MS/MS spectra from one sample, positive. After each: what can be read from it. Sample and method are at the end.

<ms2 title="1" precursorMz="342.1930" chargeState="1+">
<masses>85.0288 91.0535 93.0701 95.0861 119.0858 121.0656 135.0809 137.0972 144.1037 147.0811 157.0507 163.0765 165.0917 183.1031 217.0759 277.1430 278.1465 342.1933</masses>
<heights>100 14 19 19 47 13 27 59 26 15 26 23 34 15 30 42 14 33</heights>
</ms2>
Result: Lipid: CAR 10:3;O2 (C17H27NO6, [M+H]+). Elutes at 187 s.
Fragment ions: m/z 342.1933 C17H28NO6+ (precursor) | m/z 277.1430 C16H21O4+ (loss of CH7NO2) | m/z 183.1031 C10H15O3+ | m/z 165.0917 C10H13O2+ | m/z 163.0765 C10H11O2+ | m/z 157.0507 C7H9O4+ | m/z 147.0811 C10H11O+ | m/z 137.0972 C9H13O+ | m/z 135.0809 C9H11O+ | m/z 121.0656 C8H9O+ | m/z 119.0858 C9H11+ | m/z 95.0861 C7H11+ | m/z 93.0701 C7H9+ | m/z 85.0288 C4H5O2+

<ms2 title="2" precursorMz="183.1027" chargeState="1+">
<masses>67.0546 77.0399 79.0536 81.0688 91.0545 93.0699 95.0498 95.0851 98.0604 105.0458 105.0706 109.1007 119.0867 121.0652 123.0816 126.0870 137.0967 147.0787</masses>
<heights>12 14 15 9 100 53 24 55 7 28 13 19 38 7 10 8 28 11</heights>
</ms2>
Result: Composition C10H15O3+; not identified further. May be an in-source fragment. May be an in-source fragment of scan 1. Elutes at 184 s.
Fragment ions: m/z 137.0967 C9H13O+ (loss of CH2O2) | m/z 123.0816 C8H11O+ (loss of C2H4O2) | m/z 121.0652 C8H9O+ (loss of C2H6O2) | m/z 119.0867 C9H11+ (loss of CH2O2 + H2O) | m/z 109.1007 C8H13+ (loss of C2H2O3) | m/z 105.0706 C8H9+ (loss of C2H6O3) | m/z 95.0851 C7H11+ (loss of C3H4O3) | m/z 95.0498 C6H7O+ (loss of C4H8O2) | m/z 93.0699 C7H9+ (loss of C3H6O3) | m/z 91.0545 C7H7+ (loss of C3H8O3) | m/z 79.0536 C6H7+ | m/z 67.0546 C5H7+

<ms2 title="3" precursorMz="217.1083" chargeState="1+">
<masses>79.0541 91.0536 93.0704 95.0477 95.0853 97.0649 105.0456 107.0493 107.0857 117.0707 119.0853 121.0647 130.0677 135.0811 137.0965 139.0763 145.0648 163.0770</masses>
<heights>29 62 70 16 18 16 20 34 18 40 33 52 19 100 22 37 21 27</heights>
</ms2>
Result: C10H17O5+; most likely C10H16O5 as [M+H]+. No structure assigned. Elutes at 167 s.
Fragment ions: m/z 145.0648 C10H9O+ (loss of H8O4) | m/z 139.0763 C8H11O2+ (loss of C2H6O3) | m/z 137.0965 C9H13O+ (loss of CH4O4) | m/z 135.0811 C9H11O+ (loss of CH6O4) | m/z 121.0647 C8H9O+ (loss of C2H8O4) | m/z 119.0853 C9H11+ (loss of CH6O5) | m/z 117.0707 C9H9+ | m/z 107.0857 C8H11+ | m/z 107.0493 C7H7O+ | m/z 97.0649 C6H9O+ | m/z 95.0853 C7H11+ | m/z 93.0704 C7H9+ | m/z 91.0536 C7H7+ | m/z 79.0541 C6H7+

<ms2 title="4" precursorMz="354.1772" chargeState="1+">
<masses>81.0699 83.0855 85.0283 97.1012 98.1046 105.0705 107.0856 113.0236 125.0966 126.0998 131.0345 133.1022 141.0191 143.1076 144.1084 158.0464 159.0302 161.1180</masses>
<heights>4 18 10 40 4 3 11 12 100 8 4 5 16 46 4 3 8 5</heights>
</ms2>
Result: C14H28NO9+; most likely C14H24O9 as [M+NH4]+. No structure assigned. Elutes at 197 s.
Fragment ions: m/z 161.1180 C8H17O3+ | m/z 159.0302 C6H7O5+ | m/z 143.1076 C8H15O2+ | m/z 141.0191 C6H5O4+ | m/z 133.1022 C10H13+ | m/z 125.0966 C8H13O+ | m/z 113.0236 C5H5O3+ | m/z 107.0856 C8H11+ | m/z 97.1012 C7H13+ | m/z 85.0283 C4H5O2+ | m/z 83.0855 C6H11+

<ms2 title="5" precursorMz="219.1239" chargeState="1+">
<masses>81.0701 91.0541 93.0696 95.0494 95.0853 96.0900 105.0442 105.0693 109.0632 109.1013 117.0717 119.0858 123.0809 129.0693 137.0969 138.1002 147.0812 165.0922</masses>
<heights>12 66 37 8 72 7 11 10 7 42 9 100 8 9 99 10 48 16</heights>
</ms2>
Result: C10H19O5+; most likely C10H18O5 as [M+H]+. No structure assigned. Elutes at 180 s.
Possible structures for C10H18O5 [M+H]+ (probability): 5-Hydroxysebacate, O=C(O)CCCCC(O)CCCC(=O)O 0.07 | Hydroxysebacic acid, O=C(O)CCCCCCC(O)CC(=O)O 0.04 | not listed 0.89
Fragment ions: m/z 165.0922 C10H13O2+ (loss of 3 H2O) | m/z 147.0812 C10H11O+ (loss of H8O4) | m/z 137.0969 C9H13O+ (loss of CH6O4) | m/z 129.0693 C10H9+ (loss of H10O5) | m/z 123.0809 C8H11O+ (loss of C2H8O4) | m/z 119.0858 C9H11+ | m/z 109.1013 C8H13+ | m/z 105.0693 C8H9+ | m/z 95.0853 C7H11+ | m/z 95.0494 C6H7O+ | m/z 93.0696 C7H9+ | m/z 91.0541 C7H7+ | m/z 81.0701 C6H9+

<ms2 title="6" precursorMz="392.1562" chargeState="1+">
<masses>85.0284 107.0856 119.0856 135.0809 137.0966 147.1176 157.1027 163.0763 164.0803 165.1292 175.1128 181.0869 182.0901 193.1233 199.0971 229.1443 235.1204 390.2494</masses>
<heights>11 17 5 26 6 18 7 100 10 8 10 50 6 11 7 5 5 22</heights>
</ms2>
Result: C16H26NO10+; most likely C16H22O10 as [M+NH4]+. No structure assigned. Elutes at 190 s.
Fragment ions: m/z 229.1443 C12H21O4+ | m/z 199.0971 C10H15O4+ | m/z 193.1233 C12H17O2+ | m/z 181.0869 C10H13O3+ | m/z 175.1128 C12H15O+ | m/z 163.0763 C10H11O2+ | m/z 157.1027 C12H13+ | m/z 147.1176 C11H15+ | m/z 137.0966 C9H13O+ | m/z 135.0809 C9H11O+ | m/z 119.0856 C9H11+ | m/z 107.0856 C8H11+ | m/z 85.0284 C4H5O2+

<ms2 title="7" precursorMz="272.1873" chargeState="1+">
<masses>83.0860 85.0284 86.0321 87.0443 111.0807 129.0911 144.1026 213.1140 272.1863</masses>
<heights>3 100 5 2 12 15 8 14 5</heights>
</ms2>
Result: acylcarnitine; CAR 7:1; C14H25NO4; [M+H]+. Elutes at 202 s.
Fragment ions: m/z 272.1863 C14H26NO4+ (precursor) | m/z 213.1140 C11H17O4+ (loss of C3H9N) | m/z 144.1026 C7H14NO2+ | m/z 129.0911 C7H13O2+ | m/z 111.0807 C7H11O+ | m/z 85.0284 C4H5O2+

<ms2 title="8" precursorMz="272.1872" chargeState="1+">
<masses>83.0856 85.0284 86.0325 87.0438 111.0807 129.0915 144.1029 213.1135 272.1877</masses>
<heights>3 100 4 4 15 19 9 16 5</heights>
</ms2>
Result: [M+H]+ of CAR 7:1, C14H25NO4 (rule-based lipid annotation). Double-bond position and branching are not determined. Elutes at 201 s.
Fragment ions: m/z 272.1877 C14H26NO4+ (precursor) | m/z 213.1135 C11H17O4+ (loss of C3H9N) | m/z 144.1029 C7H14NO2+ | m/z 129.0915 C7H13O2+ | m/z 111.0807 C7H11O+ | m/z 85.0284 C4H5O2+

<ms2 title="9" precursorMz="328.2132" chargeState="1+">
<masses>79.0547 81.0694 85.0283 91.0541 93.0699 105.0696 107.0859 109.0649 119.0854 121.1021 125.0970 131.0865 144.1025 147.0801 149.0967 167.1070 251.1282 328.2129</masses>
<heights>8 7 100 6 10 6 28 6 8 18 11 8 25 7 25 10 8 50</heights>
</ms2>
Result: Level 3: CAR 10:2;O | C17H29NO5 | [M+H]+. Elutes at 180 s.
Fragment ions: m/z 328.2129 C17H30NO5+ (precursor) | m/z 251.1282 C14H19O4+ (loss of C3H11NO) | m/z 167.1070 C10H15O2+ | m/z 149.0967 C10H13O+ | m/z 147.0801 C10H11O+ | m/z 144.1025 C7H14NO2+ | m/z 131.0865 C10H11+ | m/z 125.0970 C8H13O+ | m/z 121.1021 C9H13+ | m/z 119.0854 C9H11+ | m/z 109.0649 C7H9O+ | m/z 107.0859 C8H11+ | m/z 105.0696 C8H9+ | m/z 93.0699 C7H9+ | m/z 91.0541 C7H7+ | m/z 85.0283 C4H5O2+ | m/z 81.0694 C6H9+ | m/z 79.0547 C6H7+

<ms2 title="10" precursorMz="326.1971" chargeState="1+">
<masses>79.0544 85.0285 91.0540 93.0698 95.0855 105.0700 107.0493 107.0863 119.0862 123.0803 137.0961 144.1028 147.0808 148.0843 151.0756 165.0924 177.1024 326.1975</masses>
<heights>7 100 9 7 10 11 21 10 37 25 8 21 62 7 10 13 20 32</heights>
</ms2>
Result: [M+H]+ of CAR 10:3;O, C17H27NO5 (rule-based lipid annotation). Only the carbons, unsaturation and extra oxygens of the chain are known. Elutes at 173 s.
Fragment ions: m/z 326.1975 C17H28NO5+ (precursor) | m/z 165.0924 C10H13O2+ | m/z 151.0756 C9H11O2+ | m/z 147.0808 C10H11O+ | m/z 144.1028 C7H14NO2+ | m/z 137.0961 C9H13O+ | m/z 123.0803 C8H11O+ | m/z 119.0862 C9H11+ | m/z 107.0863 C8H11+ | m/z 107.0493 C7H7O+ | m/z 105.0700 C8H9+ | m/z 95.0855 C7H11+ | m/z 93.0698 C7H9+ | m/z 91.0540 C7H7+ | m/z 85.0285 C4H5O2+ | m/z 79.0544 C6H7+

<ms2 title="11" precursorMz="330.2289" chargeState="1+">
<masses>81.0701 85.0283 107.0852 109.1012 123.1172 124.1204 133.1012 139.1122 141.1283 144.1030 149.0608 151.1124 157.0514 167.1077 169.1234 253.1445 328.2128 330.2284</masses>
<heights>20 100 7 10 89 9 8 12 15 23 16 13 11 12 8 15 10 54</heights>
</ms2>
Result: [M+H]+ of CAR 10:1;O, C17H31NO5 (rule-based lipid annotation). The places of the oxygens and of any double bond are not determined. Elutes at 198 s.
Fragment ions: m/z 330.2284 C17H32NO5+ (precursor) | m/z 253.1445 C14H21O4+ (loss of C3H11NO) | m/z 169.1234 C10H17O2+ | m/z 167.1077 C10H15O2+ | m/z 151.1124 C10H15O+ | m/z 149.0608 C9H9O2+ | m/z 144.1030 C7H14NO2+ | m/z 141.1283 C9H17O+ | m/z 139.1122 C9H15O+ | m/z 133.1012 C10H13+ | m/z 123.1172 C9H15+ | m/z 109.1012 C8H13+ | m/z 107.0852 C8H11+ | m/z 85.0283 C4H5O2+ | m/z 81.0701 C6H9+

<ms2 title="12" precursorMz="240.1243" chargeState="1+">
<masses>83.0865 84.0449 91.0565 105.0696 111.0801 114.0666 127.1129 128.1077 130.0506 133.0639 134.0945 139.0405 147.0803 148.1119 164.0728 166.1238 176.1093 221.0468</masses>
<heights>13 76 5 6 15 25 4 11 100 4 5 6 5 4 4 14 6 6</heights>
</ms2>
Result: Composition C12H18NO4+; not identified further. Likely class: Carboxylic acids and derivatives. Elutes at 178 s.
Fragment ions: m/z 166.1238 C10H16NO+ (loss of C2H2O3) | m/z 148.1119 C10H14N+ (loss of C2H4O4) | m/z 147.0803 C10H11O+ (loss of C2H7NO3) | m/z 130.0506 C5H8NO3+ | m/z 128.1077 C7H14NO+ | m/z 127.1129 C8H15O+ | m/z 111.0801 C7H11O+ | m/z 105.0696 C8H9+ | m/z 84.0449 C4H6NO+ | m/z 83.0865 C6H11+

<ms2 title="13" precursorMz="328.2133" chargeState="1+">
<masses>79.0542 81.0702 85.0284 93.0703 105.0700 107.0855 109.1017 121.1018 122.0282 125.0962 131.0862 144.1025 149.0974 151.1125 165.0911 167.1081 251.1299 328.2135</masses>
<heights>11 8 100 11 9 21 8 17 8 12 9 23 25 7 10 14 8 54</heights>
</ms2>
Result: [M+H]+ of CAR 10:2;O, C17H29NO5 (rule-based lipid annotation). Elutes at 183 s.
Fragment ions: m/z 328.2135 C17H30NO5+ (precursor) | m/z 251.1299 C14H19O4+ (loss of C3H11NO) | m/z 167.1081 C10H15O2+ | m/z 165.0911 C10H13O2+ | m/z 151.1125 C10H15O+ | m/z 149.0974 C10H13O+ | m/z 144.1025 C7H14NO2+ | m/z 131.0862 C10H11+ | m/z 125.0962 C8H13O+ | m/z 121.1018 C9H13+ | m/z 109.1017 C8H13+ | m/z 107.0855 C8H11+ | m/z 105.0700 C8H9+ | m/z 93.0703 C7H9+ | m/z 85.0284 C4H5O2+ | m/z 81.0702 C6H9+ | m/z 79.0542 C6H7+

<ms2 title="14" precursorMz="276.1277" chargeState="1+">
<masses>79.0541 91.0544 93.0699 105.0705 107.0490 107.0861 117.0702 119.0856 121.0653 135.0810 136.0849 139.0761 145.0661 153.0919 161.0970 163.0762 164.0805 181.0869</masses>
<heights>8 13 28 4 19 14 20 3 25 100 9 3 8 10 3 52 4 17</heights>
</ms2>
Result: Best ion formula, uncertain: C12H22NO4S+. Elutes at 165 s.
Fragment ions: m/z 181.0869 C10H13O3+ (loss of C2H9NOS) | m/z 163.0762 C10H11O2+ | m/z 153.0919 C9H13O2+ | m/z 145.0661 C10H9O+ | m/z 135.0810 C9H11O+ | m/z 121.0653 C8H9O+ | m/z 117.0702 C9H9+ | m/z 107.0861 C8H11+ | m/z 107.0490 C7H7O+ | m/z 93.0699 C7H9+ | m/z 91.0544 C7H7+ | m/z 79.0541 C6H7+

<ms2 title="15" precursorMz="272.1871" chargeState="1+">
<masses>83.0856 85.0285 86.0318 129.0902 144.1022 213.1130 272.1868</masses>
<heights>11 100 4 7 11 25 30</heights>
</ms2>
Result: CAR 7:1, C14H25NO4, [M+H]+; acylcarnitine by its class-specific fragments. Elutes at 182 s.
Fragment ions: m/z 272.1868 C14H26NO4+ (precursor) | m/z 213.1130 C11H17O4+ (loss of C3H9N) | m/z 144.1022 C7H14NO2+ | m/z 85.0285 C4H5O2+ | m/z 83.0856 C6H11+

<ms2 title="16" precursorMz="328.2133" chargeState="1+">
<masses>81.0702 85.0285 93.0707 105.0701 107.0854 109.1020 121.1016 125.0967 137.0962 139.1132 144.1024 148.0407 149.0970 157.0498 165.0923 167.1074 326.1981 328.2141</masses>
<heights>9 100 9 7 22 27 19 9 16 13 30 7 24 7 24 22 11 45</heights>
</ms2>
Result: acylcarnitine; CAR 10:2;O; C17H29NO5; [M+H]+. Only the carbons, unsaturation and extra oxygens of the chain are known. Elutes at 184 s.
Fragment ions: m/z 328.2141 C17H30NO5+ (precursor) | m/z 167.1074 C10H15O2+ | m/z 165.0923 C10H13O2+ | m/z 157.0498 C7H9O4+ | m/z 149.0970 C10H13O+ | m/z 148.0407 C8H6NO2+ | m/z 144.1024 C7H14NO2+ | m/z 139.1132 C9H15O+ | m/z 137.0962 C9H13O+ | m/z 125.0967 C8H13O+ | m/z 121.1016 C9H13+ | m/z 109.1020 C8H13+ | m/z 107.0854 C8H11+ | m/z 105.0701 C8H9+ | m/z 93.0707 C7H9+ | m/z 85.0285 C4H5O2+ | m/z 81.0702 C6H9+

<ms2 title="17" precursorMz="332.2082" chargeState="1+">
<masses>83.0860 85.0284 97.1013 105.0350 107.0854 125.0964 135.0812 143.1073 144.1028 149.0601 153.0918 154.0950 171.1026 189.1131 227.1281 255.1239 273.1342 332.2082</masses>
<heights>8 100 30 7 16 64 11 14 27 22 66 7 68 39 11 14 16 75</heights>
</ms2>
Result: Lipid: CAR 9:1;O2 (C16H29NO6, [M+H]+). Elutes at 180 s.
Fragment ions: m/z 332.2082 C16H30NO6+ (precursor) | m/z 273.1342 C13H21O6+ (loss of C3H9N) | m/z 255.1239 C13H19O5+ (loss of C3H11NO) | m/z 227.1281 C12H19O4+ | m/z 189.1131 C9H17O4+ | m/z 171.1026 C9H15O3+ | m/z 153.0918 C9H13O2+ | m/z 149.0601 C9H9O2+ | m/z 144.1028 C7H14NO2+ | m/z 143.1073 C8H15O2+ | m/z 135.0812 C9H11O+ | m/z 125.0964 C8H13O+ | m/z 107.0854 C8H11+ | m/z 97.1013 C7H13+ | m/z 85.0284 C4H5O2+ | m/z 83.0860 C6H11+

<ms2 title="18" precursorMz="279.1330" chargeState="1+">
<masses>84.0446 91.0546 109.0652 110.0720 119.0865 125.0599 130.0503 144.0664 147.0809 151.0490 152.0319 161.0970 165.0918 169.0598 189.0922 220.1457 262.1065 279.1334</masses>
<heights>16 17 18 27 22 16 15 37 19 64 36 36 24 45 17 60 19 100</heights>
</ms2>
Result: C12H20N2NaO4+; most likely C12H20N2O4 as [M+Na]+. No structure assigned. Likely class: Carboxylic acids and derivatives. Elutes at 177 s.
Possible structures for C12H20N2O4 [M+Na]+ (probability): C=CCCCCC(=O)NC(CCC(N)=O)C(=O)O (in silico) 0.11 | N(2)-[(2E)-3-methylhex-2-enoyl]-glutamine, CCCC(C)=CC(=O)NC(CCC(N)=O)C(=O)O 0.10 | not listed 0.79
Fragment ions: m/z 279.1334 C12H20N2NaO4+ (precursor) | m/z 262.1065 C12H17NNaO4+ (loss of NH3) | m/z 189.0922 C12H13O2+ (loss of H7N2NaO2) | m/z 169.0598 C5H10N2NaO3+ | m/z 165.0918 C10H13O2+ | m/z 161.0970 C11H13O+ | m/z 152.0319 C5H7NNaO3+ | m/z 151.0490 C5H8N2NaO2+ | m/z 147.0809 C10H11O+ | m/z 144.0664 C6H10NO3+ | m/z 130.0503 C5H8NO3+ | m/z 125.0599 C7H9O2+ | m/z 119.0865 C9H11+ | m/z 109.0652 C7H9O+ | m/z 91.0546 C7H7+ | m/z 84.0446 C4H6NO+

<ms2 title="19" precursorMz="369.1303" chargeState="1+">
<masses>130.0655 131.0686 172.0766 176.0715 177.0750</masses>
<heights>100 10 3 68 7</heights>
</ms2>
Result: C16H21N2O8+; most likely C16H17NO8 as [M+NH4]+. No structure assigned. Elutes at 172 s.
Possible structures for C16H17NO8 [M+NH4]+ (probability): O=C(O)Cc1cn(C2OC(C(=O)O)C(O)C(O)C2O)c2ccccc12 (in silico) 0.13 | Indolylacetylglucuronide, O=C(Cc1c[nH]c2ccccc12)OC1OC(C(=O)O)C(O)C(O)C1O 0.05 | not listed 0.82
Fragment ions: m/z 176.0715 C10H10NO2+ | m/z 130.0655 C9H8N+

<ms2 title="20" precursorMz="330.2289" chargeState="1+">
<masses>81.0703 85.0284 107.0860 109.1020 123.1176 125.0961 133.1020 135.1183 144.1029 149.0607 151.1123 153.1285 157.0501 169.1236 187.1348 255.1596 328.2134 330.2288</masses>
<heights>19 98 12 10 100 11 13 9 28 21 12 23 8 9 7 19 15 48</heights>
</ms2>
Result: CAR 10:1;O, C17H31NO5, [M+H]+; acylcarnitine by its class-specific fragments. Elutes at 201 s.
Fragment ions: m/z 330.2288 C17H32NO5+ (precursor) | m/z 255.1596 C14H23O4+ (loss of C3H9NO) | m/z 169.1236 C10H17O2+ | m/z 157.0501 C7H9O4+ | m/z 153.1285 C10H17O+ | m/z 151.1123 C10H15O+ | m/z 149.0607 C9H9O2+ | m/z 144.1029 C7H14NO2+ | m/z 133.1020 C10H13+ | m/z 125.0961 C8H13O+ | m/z 123.1176 C9H15+ | m/z 109.1020 C8H13+ | m/z 107.0860 C8H11+ | m/z 85.0284 C4H5O2+ | m/z 81.0703 C6H9+

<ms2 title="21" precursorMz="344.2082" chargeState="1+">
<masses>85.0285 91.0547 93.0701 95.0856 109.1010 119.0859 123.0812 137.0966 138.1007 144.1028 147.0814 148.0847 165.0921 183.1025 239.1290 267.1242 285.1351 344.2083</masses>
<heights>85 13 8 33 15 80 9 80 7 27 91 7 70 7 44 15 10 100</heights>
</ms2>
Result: Lipid: CAR 10:2;O2 (C17H29NO6, [M+H]+). Elutes at 193 s.
Fragment ions: m/z 344.2083 C17H30NO6+ (precursor) | m/z 285.1351 C14H21O6+ (loss of C3H9N) | m/z 267.1242 C14H19O5+ (loss of C3H11NO) | m/z 239.1290 C13H19O4+ | m/z 183.1025 C10H15O3+ | m/z 165.0921 C10H13O2+ | m/z 147.0814 C10H11O+ | m/z 144.1028 C7H14NO2+ | m/z 137.0966 C9H13O+ | m/z 123.0812 C8H11O+ | m/z 119.0859 C9H11+ | m/z 109.1010 C8H13+ | m/z 95.0856 C7H11+ | m/z 93.0701 C7H9+ | m/z 91.0547 C7H7+ | m/z 85.0285 C4H5O2+

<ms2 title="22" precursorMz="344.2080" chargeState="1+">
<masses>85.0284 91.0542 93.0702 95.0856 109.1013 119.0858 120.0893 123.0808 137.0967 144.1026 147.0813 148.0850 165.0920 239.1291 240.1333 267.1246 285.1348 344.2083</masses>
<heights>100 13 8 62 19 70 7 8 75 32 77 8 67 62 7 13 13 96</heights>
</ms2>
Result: CAR 10:2;O2, C17H29NO6, [M+H]+; acylcarnitine by its class-specific fragments. Elutes at 194 s.
Fragment ions: m/z 344.2083 C17H30NO6+ (precursor) | m/z 285.1348 C14H21O6+ (loss of C3H9N) | m/z 267.1246 C14H19O5+ (loss of C3H11NO) | m/z 239.1291 C13H19O4+ | m/z 165.0920 C10H13O2+ | m/z 147.0813 C10H11O+ | m/z 144.1026 C7H14NO2+ | m/z 137.0967 C9H13O+ | m/z 123.0808 C8H11O+ | m/z 119.0858 C9H11+ | m/z 109.1013 C8H13+ | m/z 95.0856 C7H11+ | m/z 93.0702 C7H9+ | m/z 91.0542 C7H7+ | m/z 85.0284 C4H5O2+

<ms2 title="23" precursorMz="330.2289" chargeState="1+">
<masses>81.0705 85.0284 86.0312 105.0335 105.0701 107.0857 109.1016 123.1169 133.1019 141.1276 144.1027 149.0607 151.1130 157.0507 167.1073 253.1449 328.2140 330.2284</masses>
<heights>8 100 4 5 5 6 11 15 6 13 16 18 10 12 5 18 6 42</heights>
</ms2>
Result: CAR 10:1;O, C17H31NO5, [M+H]+; acylcarnitine by its class-specific fragments. Elutes at 196 s.
Fragment ions: m/z 330.2284 C17H32NO5+ (precursor) | m/z 253.1449 C14H21O4+ (loss of C3H11NO) | m/z 167.1073 C10H15O2+ | m/z 157.0507 C7H9O4+ | m/z 151.1130 C10H15O+ | m/z 149.0607 C9H9O2+ | m/z 144.1027 C7H14NO2+ | m/z 141.1276 C9H17O+ | m/z 133.1019 C10H13+ | m/z 123.1169 C9H15+ | m/z 109.1016 C8H13+ | m/z 107.0857 C8H11+ | m/z 105.0701 C8H9+ | m/z 105.0335 C7H5O+ | m/z 85.0284 C4H5O2+ | m/z 81.0705 C6H9+

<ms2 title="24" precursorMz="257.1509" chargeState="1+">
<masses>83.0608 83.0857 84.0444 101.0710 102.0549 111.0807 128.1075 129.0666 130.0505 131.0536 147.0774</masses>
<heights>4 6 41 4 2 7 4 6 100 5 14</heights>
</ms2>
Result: C12H21N2O4+; most likely C12H20N2O4 as [M+H]+. No structure assigned. Elutes at 176 s.
Possible structures for C12H20N2O4 [M+H]+ (probability): N(2)-[(2E)-3-methylhex-2-enoyl]-glutamine, CCCC(C)=CC(=O)NC(CCC(N)=O)C(=O)O 0.17 | 5-amino-2-(hept-2-enoylamino)-5-oxopentanoic acid, CCCCC=CC(=O)NC(CCC(N)=O)C(=O)O (in silico) 0.06 | not listed 0.77
Fragment ions: m/z 147.0774 C5H11N2O3+ | m/z 130.0505 C5H8NO3+ | m/z 129.0666 C5H9N2O2+ | m/z 128.1075 C7H14NO+ | m/z 111.0807 C7H11O+ | m/z 84.0444 C4H6NO+ | m/z 83.0857 C6H11+ | m/z 83.0608 C4H7N2+

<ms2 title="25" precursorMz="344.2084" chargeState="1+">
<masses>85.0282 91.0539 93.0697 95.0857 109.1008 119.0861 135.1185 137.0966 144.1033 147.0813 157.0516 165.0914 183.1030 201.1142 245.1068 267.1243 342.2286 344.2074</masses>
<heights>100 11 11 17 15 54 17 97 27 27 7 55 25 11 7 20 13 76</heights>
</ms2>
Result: Fragments are those of a acylcarnitine. Mass fits CAR 10:2;O2, C17H29NO6, as [M+H]+. Elutes at 190 s.
Fragment ions: m/z 344.2074 C17H30NO6+ (precursor) | m/z 267.1243 C14H19O5+ (loss of C3H11NO) | m/z 183.1030 C10H15O3+ | m/z 165.0914 C10H13O2+ | m/z 147.0813 C10H11O+ | m/z 144.1033 C7H14NO2+ | m/z 137.0966 C9H13O+ | m/z 119.0861 C9H11+ | m/z 109.1008 C8H13+ | m/z 95.0857 C7H11+ | m/z 93.0697 C7H9+ | m/z 91.0539 C7H7+ | m/z 85.0282 C4H5O2+

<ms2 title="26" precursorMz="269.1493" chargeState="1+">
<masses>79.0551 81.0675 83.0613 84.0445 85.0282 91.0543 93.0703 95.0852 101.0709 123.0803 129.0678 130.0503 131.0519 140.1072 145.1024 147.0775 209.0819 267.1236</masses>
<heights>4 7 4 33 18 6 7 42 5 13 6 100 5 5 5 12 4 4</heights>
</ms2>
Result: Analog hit: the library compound | CC=CC=CC(=O)NC(CCC(N)=O)C(=O)O | [M+H]+ | delta +28.0313 | +C2H4. Formula C13H20N2O4, [M+H]+. The scaffold is a hypothesis. Elutes at 185 s.
Fragment ions: m/z 147.0775 C5H11N2O3+ | m/z 145.1024 C11H13+ | m/z 140.1072 C8H14NO+ | m/z 130.0503 C5H8NO3+ | m/z 123.0803 C8H11O+ | m/z 101.0709 C4H9N2O+ | m/z 95.0852 C7H11+ | m/z 91.0543 C7H7+ | m/z 85.0282 C4H5O2+ | m/z 84.0445 C4H6NO+ | m/z 83.0613 C4H7N2+

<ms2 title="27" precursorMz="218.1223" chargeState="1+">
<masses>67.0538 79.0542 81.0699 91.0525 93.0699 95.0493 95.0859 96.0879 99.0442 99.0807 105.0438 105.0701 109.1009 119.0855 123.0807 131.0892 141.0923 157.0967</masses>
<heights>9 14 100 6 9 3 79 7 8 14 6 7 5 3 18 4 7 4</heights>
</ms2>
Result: Composition C10H20NO2S+; not identified further. Elutes at 193 s.
Fragment ions: m/z 141.0923 C8H13O2+ (loss of C2H7NS) | m/z 123.0807 C8H11O+ (loss of C2H9NOS) | m/z 109.1009 C8H13+ | m/z 105.0701 C8H9+ | m/z 99.0807 C6H11O+ | m/z 99.0442 C5H7O2+ | m/z 95.0859 C7H11+ | m/z 93.0699 C7H9+ | m/z 81.0699 C6H9+ | m/z 79.0542 C6H7+ | m/z 67.0538 C5H7+

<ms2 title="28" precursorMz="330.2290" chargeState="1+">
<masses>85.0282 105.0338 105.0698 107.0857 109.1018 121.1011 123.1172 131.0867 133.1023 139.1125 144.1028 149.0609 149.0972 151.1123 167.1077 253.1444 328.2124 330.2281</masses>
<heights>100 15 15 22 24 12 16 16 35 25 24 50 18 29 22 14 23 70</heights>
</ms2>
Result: [M+H]+ of CAR 10:1;O, C17H31NO5 (rule-based lipid annotation). Elutes at 193 s.
Fragment ions: m/z 330.2281 C17H32NO5+ (precursor) | m/z 253.1444 C14H21O4+ (loss of C3H11NO) | m/z 167.1077 C10H15O2+ | m/z 151.1123 C10H15O+ | m/z 149.0972 C10H13O+ | m/z 149.0609 C9H9O2+ | m/z 144.1028 C7H14NO2+ | m/z 139.1125 C9H15O+ | m/z 133.1023 C10H13+ | m/z 131.0867 C10H11+ | m/z 123.1172 C9H15+ | m/z 121.1011 C9H13+ | m/z 109.1018 C8H13+ | m/z 107.0857 C8H11+ | m/z 105.0698 C8H9+ | m/z 105.0338 C7H5O+ | m/z 85.0282 C4H5O2+

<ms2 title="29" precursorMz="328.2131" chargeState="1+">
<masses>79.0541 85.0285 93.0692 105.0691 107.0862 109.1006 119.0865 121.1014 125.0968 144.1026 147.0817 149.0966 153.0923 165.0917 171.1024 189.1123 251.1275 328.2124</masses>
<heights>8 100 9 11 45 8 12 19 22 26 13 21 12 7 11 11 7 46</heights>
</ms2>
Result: Level 3: CAR 10:2;O | C17H29NO5 | [M+H]+. Elutes at 179 s.
Fragment ions: m/z 328.2124 C17H30NO5+ (precursor) | m/z 251.1275 C14H19O4+ (loss of C3H11NO) | m/z 189.1123 C9H17O4+ | m/z 171.1024 C9H15O3+ | m/z 165.0917 C10H13O2+ | m/z 153.0923 C9H13O2+ | m/z 149.0966 C10H13O+ | m/z 147.0817 C10H11O+ | m/z 144.1026 C7H14NO2+ | m/z 125.0968 C8H13O+ | m/z 121.1014 C9H13+ | m/z 119.0865 C9H11+ | m/z 109.1006 C8H13+ | m/z 107.0862 C8H11+ | m/z 85.0285 C4H5O2+ | m/z 79.0541 C6H7+

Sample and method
Sample origin: Homo sapiens
Instrument: impact
Sample metadata: clinical group: type 1 diabetes; method: C18 RP-UHPLC, positive mode, Bruker Maxis Impact; material: Urine
Project: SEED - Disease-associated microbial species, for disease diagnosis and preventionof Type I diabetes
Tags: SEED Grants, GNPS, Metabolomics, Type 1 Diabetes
